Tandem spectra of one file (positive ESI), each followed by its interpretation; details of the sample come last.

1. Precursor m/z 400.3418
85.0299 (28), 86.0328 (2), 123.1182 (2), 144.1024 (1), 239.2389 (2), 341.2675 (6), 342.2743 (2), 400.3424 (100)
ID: Lipid: CAR 16:0 (C23H45NO4, [M+H]+). Branching and the place of the chain on the backbone are not determined. It comes off at 480 s.

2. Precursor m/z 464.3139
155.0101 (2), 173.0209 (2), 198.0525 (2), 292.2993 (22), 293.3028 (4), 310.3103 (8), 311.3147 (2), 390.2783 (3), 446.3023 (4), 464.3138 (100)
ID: Likely formula C23H46NO6P ([M+H]+, ion C23H47NO6P+). Class: Glycerophospholipids. Confidence 0.98. It comes off at 483 s.
Chance of each structure for C23H46NO6P [M+H]+: CCCCCC=CCC=CCCCCCCCCNCCOP(=O)(O)OCC(O)CO (in silico), p=0.14; other, p=0.86

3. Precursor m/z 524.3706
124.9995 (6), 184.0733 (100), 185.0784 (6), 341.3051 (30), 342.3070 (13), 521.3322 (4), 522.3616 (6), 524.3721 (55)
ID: [M+H]+ of LPC 18:0, C26H54NO7P (rule-based lipid annotation). Branching and the place of the chain on the backbone are not determined. It comes off at 503 s.

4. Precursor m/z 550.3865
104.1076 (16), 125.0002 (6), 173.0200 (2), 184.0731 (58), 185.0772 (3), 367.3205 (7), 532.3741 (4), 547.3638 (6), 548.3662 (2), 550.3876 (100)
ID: lysophosphatidylcholine; LPC 20:1; C28H56NO7P; [M+H]+. It comes off at 522 s.

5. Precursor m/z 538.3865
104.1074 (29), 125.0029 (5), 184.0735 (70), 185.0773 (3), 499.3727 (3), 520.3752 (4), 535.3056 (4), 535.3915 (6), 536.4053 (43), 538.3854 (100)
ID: Lipid: LPC 19:0 (C27H56NO7P, [M+H]+). It comes off at 537 s.

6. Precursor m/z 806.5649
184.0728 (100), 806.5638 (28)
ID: [M+H]+ of PC 38:6, C46H80NO8P (rule-based lipid annotation). Sum composition; the individual chains are not resolved. It comes off at 538 s.

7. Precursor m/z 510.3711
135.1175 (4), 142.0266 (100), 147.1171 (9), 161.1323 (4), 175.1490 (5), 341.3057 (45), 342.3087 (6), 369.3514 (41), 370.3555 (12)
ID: Level 3: C29H52NO4P | [M+H]+ | CC(C)CCCC(C)C1CCC2C3CC=C4CC(OP(=O)(O)OCCN)CCC4(C)C3CCC12C or isomer. It comes off at 555 s.

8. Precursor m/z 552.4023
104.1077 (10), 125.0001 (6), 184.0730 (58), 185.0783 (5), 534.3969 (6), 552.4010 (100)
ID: lysophosphatidylcholine; LPC 20:0; C28H58NO7P; [M+H]+. Branching and the place of the chain on the backbone are not determined. It comes off at 567 s.

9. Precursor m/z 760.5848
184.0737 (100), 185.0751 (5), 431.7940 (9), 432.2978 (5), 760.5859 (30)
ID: phosphatidylcholine; PC 34:1; C42H82NO8P; [M+H]+. Only the total of carbons and double bonds is known. It comes off at 577 s.

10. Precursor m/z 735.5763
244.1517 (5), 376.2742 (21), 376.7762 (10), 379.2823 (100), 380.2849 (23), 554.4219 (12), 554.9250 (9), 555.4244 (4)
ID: The ion is C42H80NaO8+. Class: Glycerolipids. Confidence 0.95. It comes off at 586 s.

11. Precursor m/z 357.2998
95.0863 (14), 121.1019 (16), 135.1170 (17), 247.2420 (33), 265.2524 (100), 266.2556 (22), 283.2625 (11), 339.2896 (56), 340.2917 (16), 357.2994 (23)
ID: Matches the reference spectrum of MG 18:1: C21H40O4, ion [M+H]+. Double-bond position and branching are not determined. Belongs to monoacylglycerol. It comes off at 592 s.

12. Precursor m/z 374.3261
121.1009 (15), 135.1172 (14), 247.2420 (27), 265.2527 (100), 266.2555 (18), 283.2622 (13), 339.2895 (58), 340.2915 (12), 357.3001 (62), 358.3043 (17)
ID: Lipid MG 18:1 (C21H40O4, [M+NH4]+); chains and positions are not fixed. Confidence 0.93. It comes off at 592 s.

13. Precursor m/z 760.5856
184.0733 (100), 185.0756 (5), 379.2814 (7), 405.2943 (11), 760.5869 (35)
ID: phosphatidylcholine; PC 34:1; C42H82NO8P; [M+H]+. Only the total of carbons and double bonds is known. It comes off at 599 s.

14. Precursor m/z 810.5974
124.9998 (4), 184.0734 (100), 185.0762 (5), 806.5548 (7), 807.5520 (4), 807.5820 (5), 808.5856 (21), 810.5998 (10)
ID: Fragments are those of a phosphatidylcholine. Mass fits PC 38:4, C46H84NO8P, as [M+H]+. Sum composition; the individual chains are not resolved. It comes off at 612 s.

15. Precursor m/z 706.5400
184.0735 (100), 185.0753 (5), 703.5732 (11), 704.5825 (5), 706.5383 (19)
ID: phosphatidylcholine; PC 30:0; C38H76NO8P; [M+H]+. Sum composition; the individual chains are not resolved. It comes off at 618 s.

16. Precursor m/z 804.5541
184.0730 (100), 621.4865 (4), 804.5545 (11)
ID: Lipid PC 38:7 (C46H78NO8P, [M+H]+); chains and positions are not fixed. Confidence 0.94. It comes off at 653 s.

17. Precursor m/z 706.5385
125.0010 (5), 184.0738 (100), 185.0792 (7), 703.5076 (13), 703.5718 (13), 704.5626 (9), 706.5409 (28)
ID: phosphatidylcholine; PC 30:0; C38H76NO8P; [M+H]+. Only the total of carbons and double bonds is known. It comes off at 659 s.

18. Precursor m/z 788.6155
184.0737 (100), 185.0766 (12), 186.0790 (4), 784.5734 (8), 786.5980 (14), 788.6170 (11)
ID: phosphatidylcholine; PC 36:1; C44H86NO8P; [M+H]+. Sum composition; the individual chains are not resolved. It comes off at 663 s.

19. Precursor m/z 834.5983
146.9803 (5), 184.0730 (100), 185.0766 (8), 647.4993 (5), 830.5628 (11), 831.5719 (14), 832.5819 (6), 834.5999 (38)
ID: Lipid PC 40:6 (C48H84NO8P, [M+H]+); chains and positions are not fixed. Confidence 0.94. It comes off at 677 s.

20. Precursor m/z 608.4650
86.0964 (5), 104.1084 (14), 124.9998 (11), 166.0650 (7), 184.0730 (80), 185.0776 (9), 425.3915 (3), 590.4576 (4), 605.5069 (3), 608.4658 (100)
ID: LPC 24:0, C32H66NO7P, [M+H]+; lysophosphatidylcholine by its class-specific fragments. Branching and the place of the chain on the backbone are not determined. It comes off at 692 s.

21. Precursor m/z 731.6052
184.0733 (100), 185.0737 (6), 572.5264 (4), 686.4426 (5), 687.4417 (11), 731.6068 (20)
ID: SM 36:1;O2, C41H83N2O6P, [M+H]+; sphingomyelin by its class-specific fragments. Only the total of carbons and double bonds is known. It comes off at 709 s.

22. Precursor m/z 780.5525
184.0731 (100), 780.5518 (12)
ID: Likely formula C44H78NO8P ([M+H]+, ion C44H79NO8P+). Class: Glycerophospholipids. Confidence 0.98. It comes off at 715 s.

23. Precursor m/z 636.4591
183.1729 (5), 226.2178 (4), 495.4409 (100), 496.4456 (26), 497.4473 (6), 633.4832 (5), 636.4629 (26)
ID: PE 28:0, C33H66NO8P, [M+H]+; phosphatidylethanolamine by its class-specific fragments. Only the total of carbons and double bonds is known. It comes off at 719 s.

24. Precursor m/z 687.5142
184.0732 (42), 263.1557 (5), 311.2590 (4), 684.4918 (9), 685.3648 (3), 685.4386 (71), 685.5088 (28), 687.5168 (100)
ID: Unassigned. It comes off at 723 s.

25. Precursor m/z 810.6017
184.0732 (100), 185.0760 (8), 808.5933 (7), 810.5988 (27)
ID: phosphatidylcholine; PC 38:4; C46H84NO8P; [M+H]+. It comes off at 735 s.

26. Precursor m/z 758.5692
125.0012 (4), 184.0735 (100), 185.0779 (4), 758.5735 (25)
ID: Fragments are those of a phosphatidylcholine. Mass fits PC 34:2, C42H80NO8P, as [M+H]+. Sum composition; the individual chains are not resolved. It comes off at 738 s.

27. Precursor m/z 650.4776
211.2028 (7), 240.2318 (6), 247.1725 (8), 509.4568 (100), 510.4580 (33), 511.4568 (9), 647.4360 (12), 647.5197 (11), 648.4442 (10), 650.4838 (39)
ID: PE 29:0, C34H68NO8P, [M+H]+; phosphatidylethanolamine by its class-specific fragments. Sum composition; the individual chains are not resolved. It comes off at 747 s.

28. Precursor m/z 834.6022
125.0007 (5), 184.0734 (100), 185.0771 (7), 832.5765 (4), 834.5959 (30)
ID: Lipid PC 40:6 (C48H84NO8P, [M+H]+); chains and positions are not fixed. Confidence 0.97. It comes off at 748 s.

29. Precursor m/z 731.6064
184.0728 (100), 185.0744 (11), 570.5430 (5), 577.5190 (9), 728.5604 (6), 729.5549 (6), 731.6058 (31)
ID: sphingomyelin; SM 36:1;O2; C41H83N2O6P; [M+H]+. Only the total of carbons and double bonds is known. It comes off at 751 s.

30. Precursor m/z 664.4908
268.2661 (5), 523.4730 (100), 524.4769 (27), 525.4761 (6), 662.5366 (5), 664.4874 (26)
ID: [M+H]+ of PE 30:0, C35H70NO8P (rule-based lipid annotation). Sum composition; the individual chains are not resolved. It comes off at 763 s.

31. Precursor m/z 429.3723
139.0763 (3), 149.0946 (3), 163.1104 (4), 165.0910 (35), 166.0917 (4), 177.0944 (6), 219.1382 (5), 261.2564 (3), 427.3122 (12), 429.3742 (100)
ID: The ion is C29H49O2+. Confidence 0.98. It comes off at 767 s.

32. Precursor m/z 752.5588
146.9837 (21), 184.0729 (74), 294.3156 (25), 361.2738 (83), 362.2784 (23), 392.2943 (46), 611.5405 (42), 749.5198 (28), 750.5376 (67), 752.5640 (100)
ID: The ion is C43H79NO7P+. Class: Glycerophospholipids. Confidence 0.97. It comes off at 773 s.

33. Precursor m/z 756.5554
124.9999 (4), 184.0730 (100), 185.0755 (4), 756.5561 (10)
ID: Likely formula C42H78NO8P ([M+H]+, ion C42H79NO8P+). Class: Glycerophospholipids. Confidence 0.98. It comes off at 781 s.

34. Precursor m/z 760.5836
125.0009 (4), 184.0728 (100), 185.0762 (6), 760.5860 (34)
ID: Likely formula C42H82NO8P ([M+H]+, ion C42H83NO8P+). Class: Glycerophospholipids. Confidence 0.96. It comes off at 800 s.

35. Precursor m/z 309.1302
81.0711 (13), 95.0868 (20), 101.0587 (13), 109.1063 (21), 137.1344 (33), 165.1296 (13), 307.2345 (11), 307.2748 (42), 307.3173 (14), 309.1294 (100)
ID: No confident match or formula. It comes off at 825 s.

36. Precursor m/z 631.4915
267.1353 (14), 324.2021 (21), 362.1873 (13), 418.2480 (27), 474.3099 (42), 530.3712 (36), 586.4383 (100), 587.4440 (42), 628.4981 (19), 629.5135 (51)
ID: No annotation. It comes off at 828 s.

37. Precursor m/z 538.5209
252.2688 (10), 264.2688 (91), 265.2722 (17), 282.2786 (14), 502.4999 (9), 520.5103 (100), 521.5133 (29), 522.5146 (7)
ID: Fragments are those of a ceramide. Mass fits Cer 18:1;O2/16:0, C34H67NO3, as [M+H]+. Double-bond positions are not determined. It comes off at 833 s.

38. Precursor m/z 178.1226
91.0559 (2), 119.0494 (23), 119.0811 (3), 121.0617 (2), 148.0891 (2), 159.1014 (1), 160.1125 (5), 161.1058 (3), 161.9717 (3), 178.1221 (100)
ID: Likely formula C11H15NO ([M+H]+, ion C11H16NO+). Confidence 0.96. It comes off at 879 s.

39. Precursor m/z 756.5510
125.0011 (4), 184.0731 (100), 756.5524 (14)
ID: Likely formula C42H78NO8P ([M+H]+, ion C42H79NO8P+). Class: Glycerophospholipids. Confidence 0.98. It comes off at 879 s.

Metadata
Organism or sample type: Mus musculus
Instrument: maXis
Strain: C57Bl/6
Material: feces
Antibiotics: none
Time: 11 months
Treatment: high-fat diet
Genotype: wild type
Extract: ethanol-water (9:1)
Method: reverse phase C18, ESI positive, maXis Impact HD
Health: NASH, obesity, HCC
Data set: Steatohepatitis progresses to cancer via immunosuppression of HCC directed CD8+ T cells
